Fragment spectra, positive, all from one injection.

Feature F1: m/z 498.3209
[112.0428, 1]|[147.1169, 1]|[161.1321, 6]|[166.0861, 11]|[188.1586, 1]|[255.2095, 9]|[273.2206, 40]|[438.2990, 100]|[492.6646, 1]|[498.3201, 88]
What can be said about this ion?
The ion is C30H44NO5+. RT 664 s.
Fragment ions: 161.1321 C12H17+; 166.0861 C9H12NO2+; 255.2095 C19H27+; 273.2206 C19H29O+; 438.2990 C28H40NO3+ (C2H4O2 lost); 498.3201 C30H44NO5+ precursor

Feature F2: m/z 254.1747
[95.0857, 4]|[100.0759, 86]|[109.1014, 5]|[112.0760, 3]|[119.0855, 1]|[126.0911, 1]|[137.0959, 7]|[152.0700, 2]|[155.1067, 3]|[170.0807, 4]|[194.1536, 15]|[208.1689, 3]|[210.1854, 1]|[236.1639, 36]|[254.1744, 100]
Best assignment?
C14H24NO3+; most likely C14H23NO3 as [M+H]+. No structure assigned. RT 667 s.
Fragment ions: 95.0857 C7H11+; 100.0759 C5H10NO+; 109.1014 C8H13+; 137.0959 C9H13O+; 170.0807 C8H12NO3+ (C6H12 lost); 194.1536 C12H20NO+ (C2H4O2 lost); 236.1639 C14H22NO2+ (H2O lost); 254.1744 C14H24NO3+ precursor

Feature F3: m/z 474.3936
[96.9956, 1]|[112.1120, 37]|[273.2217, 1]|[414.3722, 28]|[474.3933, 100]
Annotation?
The ion is C30H52NO3+. RT 671 s.
Fragment ions: 112.1120 C7H14N+; 414.3722 C28H48NO+ (C2H4O2 lost); 474.3933 C30H52NO3+ precursor

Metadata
Organism or sample type: Solanum pseudoquina
Acquired on: Q Exactive Plus
Preparation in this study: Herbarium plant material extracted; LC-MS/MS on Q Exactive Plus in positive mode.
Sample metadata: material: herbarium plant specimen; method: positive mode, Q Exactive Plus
Dataset: RFA Herbarium Solanum samples 2018
Keywords: Solanum, Herbarium
Accession: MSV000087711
